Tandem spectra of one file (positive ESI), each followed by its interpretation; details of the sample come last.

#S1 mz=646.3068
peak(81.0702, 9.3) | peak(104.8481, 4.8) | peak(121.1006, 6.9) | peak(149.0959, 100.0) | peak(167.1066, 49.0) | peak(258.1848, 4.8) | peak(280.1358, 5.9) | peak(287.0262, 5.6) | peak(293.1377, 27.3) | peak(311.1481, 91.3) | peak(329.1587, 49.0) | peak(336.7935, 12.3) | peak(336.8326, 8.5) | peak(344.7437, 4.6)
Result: Likely formula C30H44O14 ([M+NH4]+, ion C30H48NO14+). Likely class: Saccharolipids. RT 267 s.
Fragment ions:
329.1587 C16H25O7+
311.1481 C16H23O6+
293.1377 C16H21O5+
258.1848 C17H24NO+
167.1066 C10H15O2+
149.0959 C10H13O+
121.1006 C9H13+
81.0702 C6H9+

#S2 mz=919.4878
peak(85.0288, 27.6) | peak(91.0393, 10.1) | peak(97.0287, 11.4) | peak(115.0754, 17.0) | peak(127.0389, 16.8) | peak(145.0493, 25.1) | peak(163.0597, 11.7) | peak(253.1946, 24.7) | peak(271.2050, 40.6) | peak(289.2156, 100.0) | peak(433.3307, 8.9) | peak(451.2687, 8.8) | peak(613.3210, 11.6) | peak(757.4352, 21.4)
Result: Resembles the [M+H]+ spectrum of Protodeltonin (CC(CCC1(O)OC2CC3C4CC=C5CC(OC6OC(CO)C(OC7OC(CO)C(O)C(O)C7O)C(O)C6OC6OC(C)C(O)C(O)C6O)CCC5(C)C4CCC3(C)C2C1C)COC1OC(CO)C(O)C(O)C1O, m/z 1065.5476); the precursor differs by -C6H10O4. Likely C45H74O19, observed as [M+H]+. The scaffold is a hypothesis. RT 280 s.
Fragment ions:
757.4352 C39H65O14+
613.3210 C31H49O12+
433.3307 C27H45O4+
289.2156 C19H29O2+
271.2050 C19H27O+
253.1946 C19H25+
163.0597 C6H11O5+
145.0493 C6H9O4+
127.0389 C6H7O3+
115.0754 C6H11O2+
97.0287 C5H5O2+
85.0288 C4H5O2+

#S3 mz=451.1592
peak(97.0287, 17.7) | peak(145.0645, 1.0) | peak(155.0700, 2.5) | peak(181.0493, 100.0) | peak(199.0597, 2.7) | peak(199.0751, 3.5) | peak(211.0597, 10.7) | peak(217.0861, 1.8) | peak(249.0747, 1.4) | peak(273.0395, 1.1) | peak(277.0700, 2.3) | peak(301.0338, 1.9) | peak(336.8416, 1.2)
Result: Tentative composition C22H27O10+. RT 272 s.
Fragment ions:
211.0597 C10H11O5+
181.0493 C9H9O4+
97.0287 C5H5O2+

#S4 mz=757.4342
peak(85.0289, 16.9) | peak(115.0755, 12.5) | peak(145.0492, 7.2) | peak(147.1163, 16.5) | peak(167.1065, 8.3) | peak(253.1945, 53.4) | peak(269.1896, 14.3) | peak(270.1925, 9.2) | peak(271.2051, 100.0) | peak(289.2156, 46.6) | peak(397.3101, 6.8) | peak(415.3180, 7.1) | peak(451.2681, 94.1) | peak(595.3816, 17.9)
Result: Likely formula C39H64O14 ([M+H]+, ion C39H65O14+). Likely class: Steroids and steroid derivatives. RT 278 s.
Fragment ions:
595.3816 C33H55O9+
451.2681 C25H39O7+
397.3101 C27H41O2+
289.2156 C19H29O2+
271.2051 C19H27O+
269.1896 C19H25O+
253.1945 C19H25+
167.1065 C10H15O2+
147.1163 C11H15+
145.0492 C6H9O4+
115.0755 C6H11O2+
85.0289 C4H5O2+

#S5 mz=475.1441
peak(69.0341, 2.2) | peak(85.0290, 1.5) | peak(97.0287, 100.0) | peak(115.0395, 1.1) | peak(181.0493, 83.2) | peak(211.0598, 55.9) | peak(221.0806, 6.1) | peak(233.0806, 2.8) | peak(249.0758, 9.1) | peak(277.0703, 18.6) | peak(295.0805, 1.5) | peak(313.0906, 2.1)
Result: Composition C20H27O13+; not identified further. Likely class: Tannins. RT 272 s.
Fragment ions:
277.0703 C14H13O6+
249.0758 C13H13O5+
221.0806 C12H13O4+
211.0598 C10H11O5+
181.0493 C9H9O4+
97.0287 C5H5O2+

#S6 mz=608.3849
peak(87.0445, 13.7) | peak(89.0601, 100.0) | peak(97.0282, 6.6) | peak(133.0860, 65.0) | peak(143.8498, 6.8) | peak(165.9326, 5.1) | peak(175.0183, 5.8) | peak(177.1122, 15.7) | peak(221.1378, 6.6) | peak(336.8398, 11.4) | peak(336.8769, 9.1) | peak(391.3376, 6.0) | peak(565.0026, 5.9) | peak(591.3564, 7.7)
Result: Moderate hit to HO-PEG13-OH, C(O)COCCOCCOCCOCCOCCOCCOCCOCCOCCOCCOCCOCCO; C26H54O14 as [M+NH4]+. The formula is firmer than the structure. RT 258 s.
Fragment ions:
221.1378 C10H21O5+
177.1122 C8H17O4+
133.0860 C6H13O3+
89.0601 C4H9O2+
87.0445 C4H7O2+

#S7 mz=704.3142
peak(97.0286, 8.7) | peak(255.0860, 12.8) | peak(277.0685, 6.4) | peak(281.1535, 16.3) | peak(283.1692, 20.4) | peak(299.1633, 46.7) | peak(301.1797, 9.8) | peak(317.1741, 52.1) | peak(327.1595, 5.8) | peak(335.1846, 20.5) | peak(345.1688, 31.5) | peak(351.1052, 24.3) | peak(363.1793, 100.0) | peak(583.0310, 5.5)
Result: Composition C32H50NO16+; not identified further. Likely class: Prenol lipids. RT 260 s.
Fragment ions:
363.1793 C20H27O6+
345.1688 C20H25O5+
335.1846 C19H27O5+
327.1595 C20H23O4+
317.1741 C19H25O4+
301.1797 C19H25O3+
299.1633 C19H23O3+
283.1692 C19H23O2+
281.1535 C19H21O2+
255.0860 C12H15O6+
97.0286 C5H5O2+

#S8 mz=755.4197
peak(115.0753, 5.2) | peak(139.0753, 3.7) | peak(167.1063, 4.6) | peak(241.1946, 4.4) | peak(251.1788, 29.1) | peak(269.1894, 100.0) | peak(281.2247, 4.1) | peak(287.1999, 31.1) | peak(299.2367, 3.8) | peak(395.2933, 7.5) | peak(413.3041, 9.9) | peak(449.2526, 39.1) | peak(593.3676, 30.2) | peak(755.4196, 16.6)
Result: Composition C39H63O14+; not identified further. Likely class: Steroids and steroid derivatives. RT 278 s.
Fragment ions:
755.4196 C39H63O14+ precursor
593.3676 C33H53O9+
449.2526 C25H37O7+
413.3041 C27H41O3+
395.2933 C27H39O2+
287.1999 C19H27O2+
269.1894 C19H25O+
251.1788 C19H23+
241.1946 C18H25+
167.1063 C10H15O2+
115.0753 C6H11O2+

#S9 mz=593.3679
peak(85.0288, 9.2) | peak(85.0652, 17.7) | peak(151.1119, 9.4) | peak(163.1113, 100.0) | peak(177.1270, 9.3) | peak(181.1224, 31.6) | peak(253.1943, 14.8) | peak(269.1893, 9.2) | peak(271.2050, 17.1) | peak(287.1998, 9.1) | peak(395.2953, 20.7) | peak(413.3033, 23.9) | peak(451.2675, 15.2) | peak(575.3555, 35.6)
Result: Likely formula C33H52O9 ([M+H]+, ion C33H53O9+). Likely class: Steroids and steroid derivatives. RT 281 s.
Fragment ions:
575.3555 C33H51O8+ loss of H2O
451.2675 C25H39O7+
413.3033 C27H41O3+
395.2953 C27H39O2+
287.1998 C19H27O2+
271.2050 C19H27O+
269.1893 C19H25O+
253.1943 C19H25+
181.1224 C11H17O2+
177.1270 C12H17O+
163.1113 C11H15O+
151.1119 C10H15O+
85.0652 C5H9O+
85.0288 C4H5O2+

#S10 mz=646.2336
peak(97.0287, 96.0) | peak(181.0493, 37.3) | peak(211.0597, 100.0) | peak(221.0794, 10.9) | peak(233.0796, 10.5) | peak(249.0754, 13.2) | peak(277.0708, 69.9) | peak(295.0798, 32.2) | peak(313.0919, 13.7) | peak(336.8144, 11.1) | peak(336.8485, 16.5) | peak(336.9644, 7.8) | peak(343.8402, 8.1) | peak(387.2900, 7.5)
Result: Likely formula C28H36O16 ([M+NH4]+, ion C28H40NO16+). Likely class: Tannins. RT 258 s.
Fragment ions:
313.0919 C14H17O8+
295.0798 C14H15O7+
277.0708 C14H13O6+
249.0754 C13H13O5+
233.0796 C13H13O4+
211.0597 C10H11O5+
181.0493 C9H9O4+
97.0287 C5H5O2+

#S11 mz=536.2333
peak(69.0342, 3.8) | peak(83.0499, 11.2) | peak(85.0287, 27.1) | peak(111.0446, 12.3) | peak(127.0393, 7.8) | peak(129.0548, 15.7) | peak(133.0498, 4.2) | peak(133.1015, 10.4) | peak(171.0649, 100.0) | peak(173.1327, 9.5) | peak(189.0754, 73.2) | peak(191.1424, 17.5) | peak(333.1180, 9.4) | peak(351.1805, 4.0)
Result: Likely formula C23H34O13 ([M+NH4]+, ion C23H38NO13+). RT 254 s.
Fragment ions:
333.1180 C14H21O9+
191.1424 C13H19O+
189.0754 C8H13O5+
173.1327 C13H17+
171.0649 C8H11O4+
133.1015 C10H13+
133.0498 C5H9O4+
129.0548 C6H9O3+
127.0393 C6H7O3+
111.0446 C6H7O2+
85.0287 C4H5O2+
83.0499 C5H7O+

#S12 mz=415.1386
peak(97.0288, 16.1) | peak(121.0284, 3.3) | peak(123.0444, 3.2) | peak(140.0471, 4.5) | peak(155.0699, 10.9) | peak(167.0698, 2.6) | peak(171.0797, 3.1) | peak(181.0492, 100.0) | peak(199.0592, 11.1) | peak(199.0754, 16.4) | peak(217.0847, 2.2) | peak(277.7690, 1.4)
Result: Tentative composition C22H23O8+. RT 272 s.
Fragment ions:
199.0754 C13H11O2+
199.0592 C9H11O5+
181.0492 C9H9O4+
155.0699 C8H11O3+
97.0288 C5H5O2+

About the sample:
Sample origin: Salvia apiana
Mass spectrometer: Orbitrap Fusion
This injection: setting: botanical garden, adult live plants; material: stem
Study: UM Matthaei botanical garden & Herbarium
Keywords: Plant peptides
